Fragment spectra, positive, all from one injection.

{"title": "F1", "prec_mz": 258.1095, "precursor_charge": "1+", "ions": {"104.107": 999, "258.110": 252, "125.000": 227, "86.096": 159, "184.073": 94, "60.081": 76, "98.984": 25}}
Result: Composition C8H21NO6P+; not identified further. Estimated probability 1.00. Elutes at 3.7 min.
Fragment ions: 60.081: C3H10N+; 86.096: C5H12N+; 104.107: C5H14NO+; 125.000: C2H6O4P+; 184.073: C5H15NO4P+ (C3H6O2 lost); 258.110: precursor

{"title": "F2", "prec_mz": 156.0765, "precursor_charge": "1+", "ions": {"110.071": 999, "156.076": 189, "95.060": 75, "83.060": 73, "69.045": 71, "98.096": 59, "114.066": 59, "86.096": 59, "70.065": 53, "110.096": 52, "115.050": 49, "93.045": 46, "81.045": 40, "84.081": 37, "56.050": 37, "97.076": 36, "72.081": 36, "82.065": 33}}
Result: C6H9N3O2, [M+H]+: histidine or an isomer (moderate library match). n1c[nH]c(CC(N)C(=O)O)c1. Elutes at 3.9 min.
Fragment ions: 56.050: C3H6N+; 81.045: C4H5N2+ (C2H5NO2 lost); 83.060: C4H7N2+ (C2H3NO2 lost); 93.045: C5H5N2+ (CH5NO2 lost); 95.060: C5H7N2+ (CH3NO2 lost); 110.071: C5H8N3+ (CH2O2 lost); 156.076: precursor

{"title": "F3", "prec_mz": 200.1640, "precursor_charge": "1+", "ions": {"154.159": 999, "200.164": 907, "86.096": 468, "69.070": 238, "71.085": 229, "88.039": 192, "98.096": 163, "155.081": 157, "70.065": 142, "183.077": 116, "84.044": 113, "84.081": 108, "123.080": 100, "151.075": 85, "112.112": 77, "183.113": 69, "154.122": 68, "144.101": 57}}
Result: Composition C11H22NO2+; not identified further. Class: Carboxylic acids and derivatives. Estimated probability 0.99. Elutes at 3.6 min.
Fragment ions: 69.070: C5H9+; 70.065: C4H8N+; 71.085: C5H11+; 84.044: C4H6NO+; 84.081: C5H10N+; 86.096: C5H12N+; 88.039: C3H6NO2+; 98.096: C6H12N+; 112.112: C7H14N+ (C4H8O2 lost); 123.080: C8H11O+ (C3H11NO lost); 144.101: C7H14NO2+ (C4H8 lost); 154.122: C9H16NO+ (C2H6O lost); 154.159: C10H20N+ (CH2O2 lost); 200.164: precursor

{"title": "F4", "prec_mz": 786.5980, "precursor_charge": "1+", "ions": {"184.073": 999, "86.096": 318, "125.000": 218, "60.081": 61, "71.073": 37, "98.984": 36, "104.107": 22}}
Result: [M+H]+ of PC 36:2, C44H84NO8P (rule-based lipid annotation). Only the total of carbons and double bonds is known. Elutes at 3.7 min.
Fragment ions: 60.081: C3H10N+; 86.096: C5H12N+; 125.000: C2H6O4P+; 184.073: C5H15NO4P+

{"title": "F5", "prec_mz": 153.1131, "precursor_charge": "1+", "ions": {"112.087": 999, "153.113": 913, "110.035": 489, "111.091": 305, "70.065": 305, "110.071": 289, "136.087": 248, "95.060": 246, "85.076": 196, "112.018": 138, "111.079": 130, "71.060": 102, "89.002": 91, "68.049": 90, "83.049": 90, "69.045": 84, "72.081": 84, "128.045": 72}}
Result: Composition C7H13N4+; not identified further. Estimated probability 0.94. Elutes at 3.8 min.
Fragment ions: 68.049: C4H6N+ (C3H7N3 lost); 69.045: C3H5N2+ (C4H8N2 lost); 70.065: C4H8N+ (C3H5N3 lost); 71.060: C3H7N2+ (C4H6N2 lost); 72.081: C4H10N+ (C3H3N3 lost); 85.076: C4H9N2+ (C3H4N2 lost); 95.060: C5H7N2+ (C2H6N2 lost); 110.071: C5H8N3+ (C2H5N lost); 111.091: C6H11N2+ (CH2N2 lost); 112.087: C5H10N3+ (C2H3N lost); 136.087: C7H10N3+ (NH3 lost); 153.113: precursor

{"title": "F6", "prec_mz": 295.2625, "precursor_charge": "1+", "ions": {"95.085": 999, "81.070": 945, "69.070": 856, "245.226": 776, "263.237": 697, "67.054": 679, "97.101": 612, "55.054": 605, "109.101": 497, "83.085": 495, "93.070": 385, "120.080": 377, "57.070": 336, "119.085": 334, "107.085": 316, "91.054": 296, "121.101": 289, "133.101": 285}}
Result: Unknown. Elutes at 3.9 min.

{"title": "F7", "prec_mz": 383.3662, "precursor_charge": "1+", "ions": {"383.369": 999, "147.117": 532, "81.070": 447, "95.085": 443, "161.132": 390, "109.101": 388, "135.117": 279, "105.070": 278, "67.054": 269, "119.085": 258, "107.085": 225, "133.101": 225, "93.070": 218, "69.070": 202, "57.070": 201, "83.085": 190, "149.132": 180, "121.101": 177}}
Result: Not annotated. Elutes at 3.9 min.

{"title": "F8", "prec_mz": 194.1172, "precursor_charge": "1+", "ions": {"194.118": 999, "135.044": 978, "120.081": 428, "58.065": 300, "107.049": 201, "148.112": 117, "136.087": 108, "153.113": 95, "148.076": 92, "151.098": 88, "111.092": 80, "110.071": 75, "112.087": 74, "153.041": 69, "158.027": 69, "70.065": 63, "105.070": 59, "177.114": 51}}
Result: Composition C11H16NO2+; not identified further. Estimated probability 1.00. Elutes at 3.7 min.
Fragment ions: 58.065: C3H8N+; 70.065: C4H8N+; 105.070: C8H9+ (C3H7NO2 lost); 107.049: C7H7O+ (C4H9NO lost); 120.081: C8H10N+ (C3H6O2 lost); 135.044: C8H7O2+ (C3H9N lost); 148.076: C9H10NO+ (C2H6O lost); 148.112: C10H14N+ (CH2O2 lost); 194.118: precursor

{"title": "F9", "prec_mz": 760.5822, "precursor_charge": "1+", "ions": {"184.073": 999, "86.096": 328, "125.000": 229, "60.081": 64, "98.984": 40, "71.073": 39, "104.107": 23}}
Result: [M+H]+ of PC 34:1, C42H82NO8P (rule-based lipid annotation). Elutes at 3.5 min.
Fragment ions: 60.081: C3H10N+; 86.096: C5H12N+; 125.000: C2H6O4P+; 184.073: C5H15NO4P+

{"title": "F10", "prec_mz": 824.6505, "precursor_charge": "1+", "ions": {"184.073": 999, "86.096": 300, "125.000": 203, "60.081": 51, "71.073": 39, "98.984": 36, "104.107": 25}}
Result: [M+H]+ of PC O-40:4, C48H90NO7P (rule-based lipid annotation). Elutes at 3.8 min.
Fragment ions: 60.081: C3H10N+; 86.096: C5H12N+; 125.000: C2H6O4P+; 184.073: C5H15NO4P+

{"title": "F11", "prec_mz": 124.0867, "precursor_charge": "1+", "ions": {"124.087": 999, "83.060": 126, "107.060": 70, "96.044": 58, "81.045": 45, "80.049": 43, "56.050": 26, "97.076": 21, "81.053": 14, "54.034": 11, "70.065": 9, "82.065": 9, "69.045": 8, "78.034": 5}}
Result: Composition C6H10N3+; not identified further. Estimated probability 1.00. Elutes at 3.6 min.
Fragment ions: 54.034: C3H4N+ (C3H6N2 lost); 56.050: C3H6N+ (C3H4N2 lost); 69.045: C3H5N2+ (C3H5N lost); 70.065: C4H8N+ (C2H2N2 lost); 78.034: C5H4N+ (CH6N2 lost); 80.049: C5H6N+ (CH4N2 lost); 81.045: C4H5N2+ (C2H5N lost); 82.065: C5H8N+ (CH2N2 lost); 83.060: C4H7N2+ (C2H3N lost); 97.076: C5H9N2+ (HCN lost); 107.060: C6H7N2+ (NH3 lost); 124.087: precursor

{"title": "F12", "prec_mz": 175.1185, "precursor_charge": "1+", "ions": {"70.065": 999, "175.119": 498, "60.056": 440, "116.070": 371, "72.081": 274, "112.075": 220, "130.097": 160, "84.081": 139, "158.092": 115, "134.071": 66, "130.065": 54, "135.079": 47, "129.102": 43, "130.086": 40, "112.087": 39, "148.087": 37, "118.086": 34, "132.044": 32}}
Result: Likely formula C6H14N4O2 ([M+H]+, ion C6H15N4O2+). Estimated probability 0.88. Elutes at 3.9 min.
Candidates for C6H14N4O2 [M+H]+, with the chance of each: Arginine, NC(N)=NCCCC(N)C(=O)O 0.41; something else 0.59
Fragment ions: 70.065: C4H8N+; 72.081: C4H10N+; 84.081: C5H10N+ (CH5N3O2 lost); 116.070: C5H10NO2+ (CH5N3 lost); 130.097: C5H12N3O+ (CH3NO lost); 158.092: C6H12N3O2+ (NH3 lost); 175.119: precursor

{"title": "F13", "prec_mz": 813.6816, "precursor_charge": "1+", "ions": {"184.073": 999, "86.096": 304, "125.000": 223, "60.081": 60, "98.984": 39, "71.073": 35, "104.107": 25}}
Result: Lipid: SM 42:2;O2 (C47H93N2O6P, [M+H]+). Elutes at 3.5 min.
Fragment ions: 60.081: C3H10N+; 86.096: C5H12N+; 125.000: C2H6O4P+; 184.073: C5H15NO4P+

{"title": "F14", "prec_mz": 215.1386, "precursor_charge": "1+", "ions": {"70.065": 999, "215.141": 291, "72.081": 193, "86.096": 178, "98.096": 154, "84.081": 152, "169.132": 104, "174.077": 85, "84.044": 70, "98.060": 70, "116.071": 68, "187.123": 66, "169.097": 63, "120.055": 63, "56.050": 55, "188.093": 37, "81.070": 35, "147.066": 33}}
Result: Likely formula C10H18N2O3 ([M+H]+, ion C10H19N2O3+). Estimated probability 0.85. Elutes at 3.9 min.
Fragment ions: 56.050: C3H6N+; 70.065: C4H8N+; 72.081: C4H10N+; 84.044: C4H6NO+; 84.081: C5H10N+; 86.096: C5H12N+; 98.060: C5H8NO+; 98.096: C6H12N+; 116.071: C5H10NO2+ (C5H9NO lost); 169.097: C8H13N2O2+ (C2H6O lost); 169.132: C9H17N2O+ (CH2O2 lost); 215.141: precursor

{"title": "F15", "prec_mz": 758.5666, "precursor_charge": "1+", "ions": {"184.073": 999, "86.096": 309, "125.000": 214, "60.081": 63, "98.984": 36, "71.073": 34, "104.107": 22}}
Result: Lipid: PC 34:2 (C42H80NO8P, [M+H]+). Sum composition; the individual chains are not resolved. Elutes at 3.9 min.
Fragment ions: 60.081: C3H10N+; 86.096: C5H12N+; 125.000: C2H6O4P+; 184.073: C5H15NO4P+

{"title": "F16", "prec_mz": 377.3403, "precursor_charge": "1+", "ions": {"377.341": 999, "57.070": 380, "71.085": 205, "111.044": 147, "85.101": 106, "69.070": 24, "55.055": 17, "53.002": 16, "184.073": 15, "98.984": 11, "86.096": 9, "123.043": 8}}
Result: Composition C25H45O2+; not identified further. Estimated probability 1.00. Elutes at 3.6 min.
Fragment ions: 53.002: C3HO+; 55.055: C4H7+; 57.070: C4H9+; 69.070: C5H9+; 71.085: C5H11+; 85.101: C6H13+; 111.044: C6H7O2+; 377.341: precursor

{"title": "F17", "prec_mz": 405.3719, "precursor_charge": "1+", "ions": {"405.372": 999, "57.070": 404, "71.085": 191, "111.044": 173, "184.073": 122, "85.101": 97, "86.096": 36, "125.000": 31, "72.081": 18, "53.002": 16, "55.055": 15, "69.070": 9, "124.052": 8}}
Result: Level 4: C27H49O2+. Elutes at 3.8 min.
Fragment ions: 57.070: C4H9+; 71.085: C5H11+; 85.101: C6H13+; 111.044: C6H7O2+; 405.372: precursor

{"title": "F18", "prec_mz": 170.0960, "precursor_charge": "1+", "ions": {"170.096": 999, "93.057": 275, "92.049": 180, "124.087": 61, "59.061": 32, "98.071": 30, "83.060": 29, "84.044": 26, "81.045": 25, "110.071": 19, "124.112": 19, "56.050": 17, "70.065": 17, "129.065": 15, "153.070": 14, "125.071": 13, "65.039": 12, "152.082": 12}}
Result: Composition C12H12N+; not identified further. Estimated probability 1.00. Elutes at 3.7 min.
Fragment ions: 56.050: C3H6N+; 65.039: C5H5+; 70.065: C4H8N+; 92.049: C6H6N+ (C6H6 lost); 93.057: C6H7N+•; 153.070: C12H9+ (NH3 lost); 170.096: precursor

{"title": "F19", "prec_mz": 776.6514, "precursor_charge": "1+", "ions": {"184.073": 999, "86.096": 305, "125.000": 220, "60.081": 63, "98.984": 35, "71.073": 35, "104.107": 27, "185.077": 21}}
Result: [M+H]+ of PC O-36:0, C44H90NO7P (rule-based lipid annotation). Sum composition; the individual chains are not resolved. Elutes at 3.6 min.
Fragment ions: 60.081: C3H10N+; 86.096: C5H12N+; 125.000: C2H6O4P+; 184.073: C5H15NO4P+

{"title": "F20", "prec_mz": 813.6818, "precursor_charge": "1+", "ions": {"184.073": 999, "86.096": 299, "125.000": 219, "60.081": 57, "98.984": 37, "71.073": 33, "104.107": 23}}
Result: Lipid: SM 42:2;O2 (C47H93N2O6P, [M+H]+). Only the total of carbons and double bonds is known. Elutes at 3.9 min.
Fragment ions: 60.081: C3H10N+; 86.096: C5H12N+; 125.000: C2H6O4P+; 184.073: C5H15NO4P+

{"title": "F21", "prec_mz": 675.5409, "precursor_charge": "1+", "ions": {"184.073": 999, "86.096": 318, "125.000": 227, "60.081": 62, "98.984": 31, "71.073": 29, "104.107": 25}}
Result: Level 3: SM 32:1;O2 | C37H75N2O6P | [M+H]+. Only the total of carbons and double bonds is known. Elutes at 3.5 min.
Fragment ions: 60.081: C3H10N+; 86.096: C5H12N+; 125.000: C2H6O4P+; 184.073: C5H15NO4P+

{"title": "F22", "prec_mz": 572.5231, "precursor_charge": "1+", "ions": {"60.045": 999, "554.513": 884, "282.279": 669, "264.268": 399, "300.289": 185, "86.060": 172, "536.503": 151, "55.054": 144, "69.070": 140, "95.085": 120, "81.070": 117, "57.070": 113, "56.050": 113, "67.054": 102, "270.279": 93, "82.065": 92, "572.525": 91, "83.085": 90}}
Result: Likely formula C34H69NO5 ([M+H]+, ion C34H70NO5+). Estimated probability 0.96. Elutes at 3.6 min.
Fragment ions: 55.054: C4H7+; 56.050: C3H6N+; 57.070: C4H9+; 60.045: C2H6NO+; 67.054: C5H7+; 69.070: C5H9+; 81.070: C6H9+; 82.065: C5H8N+; 83.085: C6H11+; 86.060: C4H8NO+; 95.085: C7H11+; 264.268: C18H34N+; 270.279: C17H36NO+; 282.279: C18H36NO+; 300.289: C18H38NO2+; 536.503: C34H66NO3+ (2 H2O lost); 554.513: C34H68NO4+ (H2O lost); 572.525: precursor

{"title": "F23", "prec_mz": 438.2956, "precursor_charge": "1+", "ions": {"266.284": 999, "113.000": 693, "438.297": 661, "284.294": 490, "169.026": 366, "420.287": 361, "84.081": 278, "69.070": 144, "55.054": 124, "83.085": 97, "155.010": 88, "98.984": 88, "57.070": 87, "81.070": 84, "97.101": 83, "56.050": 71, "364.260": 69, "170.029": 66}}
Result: Level 3: C21H44NO6P | [M+H]+ | LPE O-16:1 or isomer. Double-bond position and branching are not determined. Elutes at 3.5 min.
Fragment ions: 81.070: C6H9+; 83.085: C6H11+; 84.081: C5H10N+; 97.101: C7H13+; 98.984: H4O4P+; 155.010: C3H8O5P+; 266.284: C18H36N+; 284.294: C18H38NO+; 364.260: C18H39NO4P+ (C3H6O2 lost); 420.287: C21H43NO5P+ (H2O lost); 438.297: precursor

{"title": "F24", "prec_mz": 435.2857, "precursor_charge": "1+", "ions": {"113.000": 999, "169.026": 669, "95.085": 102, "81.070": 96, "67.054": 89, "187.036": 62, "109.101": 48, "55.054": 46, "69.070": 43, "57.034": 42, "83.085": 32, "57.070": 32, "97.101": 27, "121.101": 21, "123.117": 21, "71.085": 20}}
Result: Likely formula C22H43O6P ([M+H]+, ion C22H44O6P+). Estimated probability 0.98. Elutes at 3.8 min.
Candidates for C22H43O6P [M+H]+, with the chance of each: CCCCCCCCC=CCCCCCCC=COCC(O)COP(=O)(O)OC (in silico) 0.15; something else 0.85
Fragment ions: 55.054: C4H7+; 57.034: C3H5O+; 67.054: C5H7+; 69.070: C5H9+; 81.070: C6H9+; 95.085: C7H11+; 109.101: C8H13+; 113.000: CH6O4P+; 169.026: C4H10O5P+; 187.036: C4H12O6P+

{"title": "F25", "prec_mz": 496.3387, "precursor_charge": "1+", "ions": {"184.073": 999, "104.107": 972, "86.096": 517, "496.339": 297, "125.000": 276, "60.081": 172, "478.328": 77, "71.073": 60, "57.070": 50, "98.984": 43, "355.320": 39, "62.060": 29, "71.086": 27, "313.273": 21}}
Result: LPC 16:0, C24H50NO7P, [M+H]+; lysophosphatidylcholine by its class-specific fragments. The spectrum gives chain length, not branching or attachment site. Elutes at 3.7 min.
Fragment ions: 57.070: C4H9+; 60.081: C3H10N+; 86.096: C5H12N+; 98.984: H4O4P+; 104.107: C5H14NO+; 125.000: C2H6O4P+; 184.073: C5H15NO4P+; 478.328: C24H49NO6P+ (H2O lost); 496.339: precursor

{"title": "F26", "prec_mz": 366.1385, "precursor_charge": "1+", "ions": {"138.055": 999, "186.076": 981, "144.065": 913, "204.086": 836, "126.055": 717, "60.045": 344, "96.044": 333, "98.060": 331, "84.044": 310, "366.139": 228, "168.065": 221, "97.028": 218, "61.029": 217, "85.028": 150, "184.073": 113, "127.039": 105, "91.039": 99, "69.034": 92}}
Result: Composition C14H24NO10+; not identified further. Estimated probability 1.00. Elutes at 3.6 min.
Fragment ions: 60.045: C2H6NO+; 61.029: C2H5O2+; 69.034: C4H5O+; 84.044: C4H6NO+; 85.028: C4H5O2+; 91.039: C3H7O3+; 96.044: C5H6NO+; 97.028: C5H5O2+; 98.060: C5H8NO+; 126.055: C6H8NO2+; 127.039: C6H7O3+; 138.055: C7H8NO2+; 144.065: C6H10NO3+; 168.065: C8H10NO3+; 184.073: C9H12O4+•; 186.076: C8H12NO4+; 204.086: C8H14NO5+; 366.139: precursor

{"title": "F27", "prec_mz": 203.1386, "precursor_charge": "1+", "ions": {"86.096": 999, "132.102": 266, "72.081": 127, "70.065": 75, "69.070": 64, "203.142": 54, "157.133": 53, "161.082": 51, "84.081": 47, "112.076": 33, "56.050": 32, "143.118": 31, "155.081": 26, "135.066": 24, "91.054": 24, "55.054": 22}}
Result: Likely formula C9H18N2O3 ([M+H]+, ion C9H19N2O3+). Estimated probability 0.99. Elutes at 3.7 min.
Fragment ions: 69.070: C5H9+; 70.065: C4H8N+; 72.081: C4H10N+; 84.081: C5H10N+; 86.096: C5H12N+; 132.102: C6H14NO2+ (C3H5NO lost); 157.133: C8H17N2O+ (CH2O2 lost)

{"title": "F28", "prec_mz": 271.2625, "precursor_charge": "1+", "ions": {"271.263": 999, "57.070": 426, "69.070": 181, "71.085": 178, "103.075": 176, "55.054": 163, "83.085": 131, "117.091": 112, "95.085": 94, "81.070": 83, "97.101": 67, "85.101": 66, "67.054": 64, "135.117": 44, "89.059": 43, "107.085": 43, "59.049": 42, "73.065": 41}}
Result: Likely formula C17H34O2 ([M+H]+, ion C17H35O2+). Estimated probability 0.98. Elutes at 3.6 min.
Candidates for C17H34O2 [M+H]+, with the chance of each: Methyl hexadecanoate, CCCCCCCCCCCCCCCC(=O)OC 0.19; something else 0.81
Fragment ions: 55.054: C4H7+; 57.070: C4H9+; 59.049: C3H7O+; 67.054: C5H7+; 69.070: C5H9+; 71.085: C5H11+; 73.065: C4H9O+; 81.070: C6H9+; 83.085: C6H11+; 85.101: C6H13+; 95.085: C7H11+; 97.101: C7H13+; 103.075: C5H11O2+; 107.085: C8H11+; 117.091: C6H13O2+; 135.117: C10H15+; 271.263: precursor

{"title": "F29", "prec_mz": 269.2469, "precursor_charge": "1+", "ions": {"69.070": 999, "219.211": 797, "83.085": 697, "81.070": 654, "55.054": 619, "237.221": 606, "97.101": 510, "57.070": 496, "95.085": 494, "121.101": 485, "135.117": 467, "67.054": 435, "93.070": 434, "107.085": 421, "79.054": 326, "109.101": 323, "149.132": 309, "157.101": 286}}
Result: Composition C17H33O2+; not identified further. Class: Fatty Acyls. Estimated probability 1.00. Elutes at 3.5 min.
Candidates for C17H34O3 [M+H-H2O]+, with the chance of each: methyl 7-hydroxyhexadecanoate, CCCCCCCCCC(O)CCCCCC(=O)OC 0.07; methyl 10-hydroxyhexadecanoate, CCCCCCC(O)CCCCCCCCC(=O)OC 0.07; methyl 8-hydroxyhexadecanoate, CCCCCCCCC(O)CCCCCCC(=O)OC 0.06; methyl 6-hydroxyhexadecanoate, CCCCCCCCCCC(O)CCCCC(=O)OC 0.05; methyl 9-hydroxyhexadecanoate, CCCCCCCC(O)CCCCCCCC(=O)OC 0.03; something else 0.72
Fragment ions: 55.054: C4H7+; 57.070: C4H9+; 67.054: C5H7+; 69.070: C5H9+; 79.054: C6H7+; 81.070: C6H9+; 83.085: C6H11+; 93.070: C7H9+; 95.085: C7H11+; 97.101: C7H13+; 107.085: C8H11+; 109.101: C8H13+; 121.101: C9H13+; 135.117: C10H15+; 219.211: C16H27+ (CH6O2 lost); 237.221: C16H29O+ (CH4O lost)

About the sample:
Sample origin: Mus musculus
Acquired on: Q Exactive
Method: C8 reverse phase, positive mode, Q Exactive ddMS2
Health: healthy
Time: 89 days post infection
Treatment: uninfected control
Material: small intestine tissue
Setting: duodenum
Distance from anus: 50 cm
Title: Mice GIMap Small-Intestine Positive
MassIVE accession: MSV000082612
